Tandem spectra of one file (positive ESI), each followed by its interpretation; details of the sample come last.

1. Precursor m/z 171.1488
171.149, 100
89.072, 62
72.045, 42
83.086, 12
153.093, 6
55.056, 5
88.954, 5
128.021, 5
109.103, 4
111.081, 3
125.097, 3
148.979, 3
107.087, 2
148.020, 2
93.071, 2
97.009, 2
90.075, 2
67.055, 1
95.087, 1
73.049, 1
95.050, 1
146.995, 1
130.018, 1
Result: Ion C9H19N2O+, likely [M+H]+ of C9H18N2O; structure open. Observed at 5.8 min.
Peaks:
- 55.056 C4H7+
- 72.045 C3H6NO+ (loss of C6H13N)
- 83.086 C6H11+ (loss of C3H8N2O)
- 89.072 C3H9N2O+ (loss of C6H10)
- 109.103 C8H13+ (loss of CH6N2O)
- 111.081 C7H11O+ (loss of C2H8N2)
- 125.097 C8H13O+ (loss of CH6N2)
- 171.149 C9H19N2O+ precursor
Possible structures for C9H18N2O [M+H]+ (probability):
- 3-Cyclohexyl-1,1-dimethylurea, CN(C)C(=O)NC1CCCCC1: 49%
- not listed: 51%

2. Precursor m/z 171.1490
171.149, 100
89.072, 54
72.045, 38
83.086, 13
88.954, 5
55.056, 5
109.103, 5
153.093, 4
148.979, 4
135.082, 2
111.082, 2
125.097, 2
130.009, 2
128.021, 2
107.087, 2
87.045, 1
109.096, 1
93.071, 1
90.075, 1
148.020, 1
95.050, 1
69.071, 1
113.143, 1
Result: Ion C9H19N2O+, likely [M+H]+ of C9H18N2O; structure open. Observed at 6.0 min.
Peaks:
- 55.056 C4H7+
- 72.045 C3H6NO+ (loss of C6H13N)
- 83.086 C6H11+ (loss of C3H8N2O)
- 89.072 C3H9N2O+ (loss of C6H10)
- 109.103 C8H13+ (loss of CH6N2O)
- 171.149 C9H19N2O+ precursor
Possible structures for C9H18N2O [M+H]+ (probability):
- 3-Cyclohexyl-1,1-dimethylurea, CN(C)C(=O)NC1CCCCC1: 49%
- not listed: 51%

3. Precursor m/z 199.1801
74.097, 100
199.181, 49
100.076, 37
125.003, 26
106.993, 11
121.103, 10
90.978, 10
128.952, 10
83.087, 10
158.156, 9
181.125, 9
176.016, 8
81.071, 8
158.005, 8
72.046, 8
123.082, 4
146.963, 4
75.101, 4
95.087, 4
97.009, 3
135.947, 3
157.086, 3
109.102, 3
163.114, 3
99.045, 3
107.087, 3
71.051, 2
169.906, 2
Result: Ion C11H23N2O+, likely [M+H]+ of C11H22N2O; structure open. Class: Organic carbonic acids and derivatives. Observed at 6.1 min.
Peaks:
- 72.046 C3H6NO+
- 74.097 C4H12N+
- 81.071 C6H9+
- 83.087 C6H11+
- 100.076 C5H10NO+ (loss of C6H13N)
- 121.103 C9H13+ (loss of C2H10N2O)
- 158.156 C9H20NO+ (loss of C2H3N)
- 199.181 C11H23N2O+ precursor
Possible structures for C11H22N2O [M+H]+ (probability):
- 3-cyclohexyl-1,1-diethylurea, CCN(CC)C(=O)NC1CCCCC1: 36%
- not listed: 64%

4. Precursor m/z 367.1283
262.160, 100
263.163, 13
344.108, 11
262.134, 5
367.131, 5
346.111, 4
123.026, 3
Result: Unknown. Observed at 6.2 min.

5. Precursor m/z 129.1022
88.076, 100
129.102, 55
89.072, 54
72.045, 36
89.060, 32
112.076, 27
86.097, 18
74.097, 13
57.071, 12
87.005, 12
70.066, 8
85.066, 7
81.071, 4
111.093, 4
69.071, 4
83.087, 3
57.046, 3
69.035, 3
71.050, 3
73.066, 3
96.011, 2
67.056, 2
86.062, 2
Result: The ion is C6H13N2O+. Observed at 6.3 min.
Peaks:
- 57.071 C4H9+ (loss of C2H4N2O)
- 70.066 C4H8N+ (loss of C2H5NO)
- 72.045 C3H6NO+ (loss of C3H7N)
- 74.097 C4H12N+ (loss of C2HNO)
- 85.066 C5H9O+ (loss of CH4N2)
- 86.097 C5H12N+ (loss of HNCO)
- 88.076 C4H10NO+ (loss of C2H3N)
- 89.072 C3H9N2O+ (loss of C3H4)
- 112.076 C6H10NO+ (loss of NH3)
- 129.102 C6H13N2O+ precursor

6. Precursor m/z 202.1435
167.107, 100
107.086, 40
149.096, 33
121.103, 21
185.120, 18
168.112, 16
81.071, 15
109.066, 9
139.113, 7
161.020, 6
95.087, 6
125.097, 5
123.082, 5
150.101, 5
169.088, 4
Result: Ion C10H20NO3+, likely [M+NH4]+ of C10H16O3; structure open. Observed at 5.8 min.
Peaks:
- 81.071 C6H9+
- 95.087 C7H11+
- 107.086 C8H11+ (loss of C2H9NO3)
- 109.066 C7H9O+ (loss of C3H11NO2)
- 121.103 C9H13+ (loss of CH7NO3)
- 123.082 C8H11O+ (loss of C2H9NO2)
- 125.097 C8H13O+ (loss of C2H7NO2)
- 139.113 C9H15O+ (loss of CH5NO2)
- 149.096 C10H13O+ (loss of 2 H2O + NH3)
- 167.107 C10H15O2+ (loss of H2O + NH3)
Possible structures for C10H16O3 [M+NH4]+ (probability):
- CC(=O)CCCCC1CCC(=O)O1 (in silico): 17%
- CC(=O)CCC1CC(=O)OC1(C)C: 3%
- 6,6-dimethyl-5-(2-oxopropyl)oxan-2-one, CC(=O)CC1CCC(=O)OC1(C)C: 3%
- not listed: 77%

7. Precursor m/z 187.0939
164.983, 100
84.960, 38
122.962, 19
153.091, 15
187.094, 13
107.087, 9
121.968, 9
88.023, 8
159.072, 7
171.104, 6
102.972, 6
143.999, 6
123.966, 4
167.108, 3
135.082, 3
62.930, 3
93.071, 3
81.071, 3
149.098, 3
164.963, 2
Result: Unknown. Observed at 6.0 min.

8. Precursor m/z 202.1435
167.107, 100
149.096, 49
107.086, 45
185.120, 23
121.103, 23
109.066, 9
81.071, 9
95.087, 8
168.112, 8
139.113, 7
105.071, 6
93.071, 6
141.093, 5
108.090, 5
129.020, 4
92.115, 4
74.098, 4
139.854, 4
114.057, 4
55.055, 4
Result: Ion C10H20NO3+, likely [M+NH4]+ of C10H16O3; structure open. Observed at 6.0 min.
Peaks:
- 81.071 C6H9+
- 93.071 C7H9+
- 95.087 C7H11+
- 105.071 C8H9+ (loss of C2H11NO3)
- 107.086 C8H11+ (loss of C2H9NO3)
- 109.066 C7H9O+ (loss of C3H11NO2)
- 121.103 C9H13+ (loss of CH7NO3)
- 139.113 C9H15O+ (loss of CH5NO2)
- 141.093 C8H13O2+ (loss of C2H7NO)
- 149.096 C10H13O+ (loss of 2 H2O + NH3)
- 167.107 C10H15O2+ (loss of H2O + NH3)
Possible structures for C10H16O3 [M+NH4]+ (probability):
- CC(=O)CCCCC1CCC(=O)O1 (in silico): 17%
- CC(=O)CCC1CC(=O)OC1(C)C: 3%
- 6,6-dimethyl-5-(2-oxopropyl)oxan-2-one, CC(=O)CC1CCC(=O)OC1(C)C: 3%
- not listed: 77%

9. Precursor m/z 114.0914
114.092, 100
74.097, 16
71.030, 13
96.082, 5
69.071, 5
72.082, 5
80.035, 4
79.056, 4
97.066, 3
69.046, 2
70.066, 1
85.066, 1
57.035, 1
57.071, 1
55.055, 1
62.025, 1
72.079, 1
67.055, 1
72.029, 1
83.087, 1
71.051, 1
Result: Ion C6H12NO+, likely [M+H]+ of C6H11NO; structure open. Observed at 6.3 min.
Peaks:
- 55.055 C4H7+ (loss of C2H5NO)
- 57.035 C3H5O+ (loss of C3H7N)
- 57.071 C4H9+ (loss of C2H3NO)
- 67.055 C5H7+ (loss of CH5NO)
- 69.071 C5H9+ (loss of CH3NO)
- 70.066 C4H8N+ (loss of C2H4O)
- 72.082 C4H10N+ (loss of C2H2O)
- 79.056 C6H7+ (loss of H2O + NH3)
- 85.066 C5H9O+ (loss of CH3N)
- 96.082 C6H10N+ (loss of H2O)
- 97.066 C6H9O+ (loss of NH3)
- 114.092 C6H12NO+ precursor
Possible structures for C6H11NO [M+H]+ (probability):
- Caprolactam, OC1=NCCCCC1: 39%
- azepan-4-one, O=C1CCCNCC1: 3%
- 2-Acetylpyrrolidine, CC(=O)C1CCCN1: 3%
- not listed: 55%

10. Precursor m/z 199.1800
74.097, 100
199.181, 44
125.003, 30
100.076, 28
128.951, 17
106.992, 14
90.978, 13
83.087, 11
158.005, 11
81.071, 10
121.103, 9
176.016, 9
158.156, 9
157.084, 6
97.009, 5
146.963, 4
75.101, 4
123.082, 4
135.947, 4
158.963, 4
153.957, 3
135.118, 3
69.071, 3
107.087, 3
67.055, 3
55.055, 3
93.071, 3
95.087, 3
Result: Ion C11H23N2O+, likely [M+H]+ of C11H22N2O; structure open. Observed at 6.3 min.
Peaks:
- 74.097 C4H12N+
- 81.071 C6H9+
- 83.087 C6H11+
- 100.076 C5H10NO+ (loss of C6H13N)
- 121.103 C9H13+ (loss of C2H10N2O)
- 199.181 C11H23N2O+ precursor
Possible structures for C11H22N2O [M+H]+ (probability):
- 3-cyclohexyl-1,1-diethylurea, CCN(CC)C(=O)NC1CCCCC1: 36%
- not listed: 64%

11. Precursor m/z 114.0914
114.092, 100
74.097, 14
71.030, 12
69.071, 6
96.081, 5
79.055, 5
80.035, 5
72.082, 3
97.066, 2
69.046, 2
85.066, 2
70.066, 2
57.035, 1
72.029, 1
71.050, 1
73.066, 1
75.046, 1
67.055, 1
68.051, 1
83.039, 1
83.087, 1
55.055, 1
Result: Ion C6H12NO+, likely [M+H]+ of C6H11NO; structure open. Observed at 5.9 min.
Peaks:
- 57.035 C3H5O+ (loss of C3H7N)
- 67.055 C5H7+ (loss of CH5NO)
- 68.051 C4H6N+ (loss of C2H6O)
- 69.071 C5H9+ (loss of CH3NO)
- 70.066 C4H8N+ (loss of C2H4O)
- 71.050 C4H7O+ (loss of C2H5N)
- 72.082 C4H10N+ (loss of C2H2O)
- 73.066 C4H9O+ (loss of C2H3N)
- 79.055 C6H7+ (loss of H2O + NH3)
- 85.066 C5H9O+ (loss of CH3N)
- 96.081 C6H10N+ (loss of H2O)
- 97.066 C6H9O+ (loss of NH3)
- 114.092 C6H12NO+ precursor
Possible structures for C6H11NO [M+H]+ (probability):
- Caprolactam, OC1=NCCCCC1: 39%
- azepan-4-one, O=C1CCCNCC1: 3%
- 2-Acetylpyrrolidine, CC(=O)C1CCCN1: 3%
- not listed: 55%

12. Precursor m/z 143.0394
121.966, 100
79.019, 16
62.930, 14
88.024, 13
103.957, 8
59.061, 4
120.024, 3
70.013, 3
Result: No confident match or formula. Observed at 6.3 min.

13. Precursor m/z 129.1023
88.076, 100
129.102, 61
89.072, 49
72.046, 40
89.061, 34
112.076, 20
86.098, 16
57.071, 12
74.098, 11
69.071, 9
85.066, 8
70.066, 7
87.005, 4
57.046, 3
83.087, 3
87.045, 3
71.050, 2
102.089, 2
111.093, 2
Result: The ion is C6H13N2O+. Observed at 6.1 min.
Peaks:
- 57.071 C4H9+ (loss of C2H4N2O)
- 69.071 C5H9+ (loss of CH4N2O)
- 70.066 C4H8N+ (loss of C2H5NO)
- 72.046 C3H6NO+ (loss of C3H7N)
- 74.098 C4H12N+ (loss of C2HNO)
- 85.066 C5H9O+ (loss of CH4N2)
- 86.098 C5H12N+ (loss of HNCO)
- 88.076 C4H10NO+ (loss of C2H3N)
- 89.072 C3H9N2O+ (loss of C3H4)
- 112.076 C6H10NO+ (loss of NH3)
- 129.102 C6H13N2O+ precursor

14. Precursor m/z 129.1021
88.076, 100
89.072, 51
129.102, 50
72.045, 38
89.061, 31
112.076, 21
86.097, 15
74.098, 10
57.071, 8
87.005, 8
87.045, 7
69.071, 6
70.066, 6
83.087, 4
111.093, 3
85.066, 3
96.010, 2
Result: The ion is C6H13N2O+. Observed at 5.9 min.
Peaks:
- 57.071 C4H9+ (loss of C2H4N2O)
- 69.071 C5H9+ (loss of CH4N2O)
- 70.066 C4H8N+ (loss of C2H5NO)
- 72.045 C3H6NO+ (loss of C3H7N)
- 74.098 C4H12N+ (loss of C2HNO)
- 86.097 C5H12N+ (loss of HNCO)
- 88.076 C4H10NO+ (loss of C2H3N)
- 89.072 C3H9N2O+ (loss of C3H4)
- 112.076 C6H10NO+ (loss of NH3)
- 129.102 C6H13N2O+ precursor

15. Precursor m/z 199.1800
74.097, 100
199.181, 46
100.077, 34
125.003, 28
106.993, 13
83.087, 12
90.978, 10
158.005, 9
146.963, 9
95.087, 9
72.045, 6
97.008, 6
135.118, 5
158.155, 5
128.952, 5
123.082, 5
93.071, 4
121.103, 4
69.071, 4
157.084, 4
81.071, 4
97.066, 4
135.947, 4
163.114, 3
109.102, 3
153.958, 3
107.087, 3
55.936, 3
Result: Ion C11H23N2O+, likely [M+H]+ of C11H22N2O; structure open. Class: Organic carbonic acids and derivatives. Observed at 5.7 min.
Peaks:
- 69.071 C5H9+
- 72.045 C3H6NO+
- 74.097 C4H12N+
- 83.087 C6H11+
- 93.071 C7H9+
- 95.087 C7H11+
- 100.077 C5H10NO+ (loss of C6H13N)
- 121.103 C9H13+ (loss of C2H10N2O)
- 135.118 C10H15+ (loss of CH8N2O)
- 158.155 C9H20NO+ (loss of C2H3N)
- 199.181 C11H23N2O+ precursor
Possible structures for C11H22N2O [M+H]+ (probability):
- 3-cyclohexyl-1,1-diethylurea, CCN(CC)C(=O)NC1CCCCC1: 36%
- not listed: 64%

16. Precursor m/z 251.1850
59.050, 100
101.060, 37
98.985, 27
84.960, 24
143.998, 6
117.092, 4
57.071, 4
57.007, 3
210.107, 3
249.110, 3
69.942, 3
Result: Ion C12H27O5+, likely [M+H]+ of C12H26O5; structure open. Class: Organooxygen compounds. Observed at 5.9 min.
Peaks:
- 59.050 C3H7O+
- 101.060 C5H9O2+
- 117.092 C6H13O2+
Possible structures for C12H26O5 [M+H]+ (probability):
- Tetrapropylene glycol, CC(O)COC(C)COC(C)COC(C)CO: 22%
- CC(O)COC(C)COCC(C)OCC(C)O: 4%
- not listed: 74%

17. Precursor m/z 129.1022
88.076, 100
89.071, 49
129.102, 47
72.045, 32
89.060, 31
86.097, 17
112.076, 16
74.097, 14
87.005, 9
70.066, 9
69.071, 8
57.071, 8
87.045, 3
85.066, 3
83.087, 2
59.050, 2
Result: The ion is C6H13N2O+. Observed at 5.7 min.
Peaks:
- 57.071 C4H9+ (loss of C2H4N2O)
- 69.071 C5H9+ (loss of CH4N2O)
- 70.066 C4H8N+ (loss of C2H5NO)
- 72.045 C3H6NO+ (loss of C3H7N)
- 74.097 C4H12N+ (loss of C2HNO)
- 86.097 C5H12N+ (loss of HNCO)
- 88.076 C4H10NO+ (loss of C2H3N)
- 89.071 C3H9N2O+ (loss of C3H4)
- 112.076 C6H10NO+ (loss of NH3)
- 129.102 C6H13N2O+ precursor

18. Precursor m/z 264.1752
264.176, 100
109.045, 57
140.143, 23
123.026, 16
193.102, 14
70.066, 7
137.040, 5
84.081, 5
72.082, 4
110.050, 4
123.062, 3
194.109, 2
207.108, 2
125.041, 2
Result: Ion C16H23FNO+, likely [M+H]+ of C16H22FNO; structure open. Observed at 6.3 min.
Peaks:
- 70.066 C4H8N+
- 72.082 C4H10N+
- 84.081 C5H10N+
- 109.045 C7H6F+
- 123.026 C7H4FO+
- 123.062 C8H8F+
- 140.143 C9H18N+
- 193.102 C12H14FO+ (loss of C4H9N)
- 264.176 C16H23FNO+ precursor
Possible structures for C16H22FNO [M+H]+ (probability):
- 1-(4-fluorophenyl)-2-pyrrolidin-1-ylhexan-1-one, CCCCC(C(=O)c1ccc(F)cc1)N1CCCC1: 45%
- not listed: 55%

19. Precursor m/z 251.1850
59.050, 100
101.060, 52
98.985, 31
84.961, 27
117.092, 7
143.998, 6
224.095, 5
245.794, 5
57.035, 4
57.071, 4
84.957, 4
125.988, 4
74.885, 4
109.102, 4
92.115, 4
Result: Ion C12H27O5+, likely [M+H]+ of C12H26O5; structure open. Observed at 6.3 min.
Peaks:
- 57.035 C3H5O+
- 57.071 C4H9+
- 59.050 C3H7O+
- 101.060 C5H9O2+
- 109.102 C8H13+
- 117.092 C6H13O2+
Possible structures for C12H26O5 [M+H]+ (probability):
- Tetrapropylene glycol, CC(O)COC(C)COC(C)COC(C)CO: 22%
- CC(O)COC(C)COCC(C)OCC(C)O: 4%
- not listed: 74%

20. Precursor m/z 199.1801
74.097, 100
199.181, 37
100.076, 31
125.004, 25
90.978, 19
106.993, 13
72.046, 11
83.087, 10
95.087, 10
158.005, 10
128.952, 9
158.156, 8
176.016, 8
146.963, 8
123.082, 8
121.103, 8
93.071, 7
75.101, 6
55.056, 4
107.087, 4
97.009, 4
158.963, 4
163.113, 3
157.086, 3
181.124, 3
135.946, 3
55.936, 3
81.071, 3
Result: Ion C11H23N2O+, likely [M+H]+ of C11H22N2O; structure open. Class: Organic carbonic acids and derivatives. Observed at 5.9 min.
Peaks:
- 72.046 C3H6NO+
- 74.097 C4H12N+
- 83.087 C6H11+
- 93.071 C7H9+
- 95.087 C7H11+
- 100.076 C5H10NO+ (loss of C6H13N)
- 121.103 C9H13+ (loss of C2H10N2O)
- 199.181 C11H23N2O+ precursor
Possible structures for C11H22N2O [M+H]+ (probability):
- 3-cyclohexyl-1,1-diethylurea, CCN(CC)C(=O)NC1CCCCC1: 36%
- not listed: 64%

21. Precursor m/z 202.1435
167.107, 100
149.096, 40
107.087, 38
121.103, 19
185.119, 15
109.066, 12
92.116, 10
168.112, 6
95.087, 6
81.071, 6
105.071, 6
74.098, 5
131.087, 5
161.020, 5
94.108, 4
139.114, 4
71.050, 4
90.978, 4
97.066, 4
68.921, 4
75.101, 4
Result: Ion C10H20NO3+, likely [M+NH4]+ of C10H16O3; structure open. Class: Lactones. Observed at 6.4 min.
Peaks:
- 71.050 C4H7O+
- 81.071 C6H9+
- 95.087 C7H11+
- 105.071 C8H9+ (loss of C2H11NO3)
- 107.087 C8H11+ (loss of C2H9NO3)
- 109.066 C7H9O+ (loss of C3H11NO2)
- 121.103 C9H13+ (loss of CH7NO3)
- 131.087 C10H11+ (loss of H9NO3)
- 139.114 C9H15O+ (loss of CH5NO2)
- 149.096 C10H13O+ (loss of 2 H2O + NH3)
- 167.107 C10H15O2+ (loss of H2O + NH3)
- 185.119 C10H17O3+ (loss of NH3)
Possible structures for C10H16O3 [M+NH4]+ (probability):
- CC(=O)CCCCC1CCC(=O)O1 (in silico): 17%
- CC(=O)CCC1CC(=O)OC1(C)C: 3%
- 6,6-dimethyl-5-(2-oxopropyl)oxan-2-one, CC(=O)CC1CCC(=O)OC1(C)C: 3%
- not listed: 77%

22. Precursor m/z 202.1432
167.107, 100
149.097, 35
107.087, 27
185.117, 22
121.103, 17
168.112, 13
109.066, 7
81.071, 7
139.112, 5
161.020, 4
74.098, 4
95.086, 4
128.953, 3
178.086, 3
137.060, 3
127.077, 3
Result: Ion C10H20NO3+, likely [M+NH4]+ of C10H16O3; structure open. Observed at 6.2 min.
Peaks:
- 81.071 C6H9+
- 107.087 C8H11+ (loss of C2H9NO3)
- 109.066 C7H9O+ (loss of C3H11NO2)
- 121.103 C9H13+ (loss of CH7NO3)
- 139.112 C9H15O+ (loss of CH5NO2)
- 149.097 C10H13O+ (loss of 2 H2O + NH3)
- 167.107 C10H15O2+ (loss of H2O + NH3)
- 185.117 C10H17O3+ (loss of NH3)
Possible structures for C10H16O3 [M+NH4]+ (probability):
- CC(=O)CCCCC1CCC(=O)O1 (in silico): 17%
- CC(=O)CCC1CC(=O)OC1(C)C: 3%
- 6,6-dimethyl-5-(2-oxopropyl)oxan-2-one, CC(=O)CC1CCC(=O)OC1(C)C: 3%
- not listed: 77%

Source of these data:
Source given for the study: Law enforcement seizures, Powder
Preparation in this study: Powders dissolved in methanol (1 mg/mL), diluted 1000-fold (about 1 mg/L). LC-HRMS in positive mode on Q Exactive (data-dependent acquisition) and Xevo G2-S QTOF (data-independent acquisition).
Sample metadata: material: seized new psychoactive substance powder dissolved in methanol; extract: methanol
Study: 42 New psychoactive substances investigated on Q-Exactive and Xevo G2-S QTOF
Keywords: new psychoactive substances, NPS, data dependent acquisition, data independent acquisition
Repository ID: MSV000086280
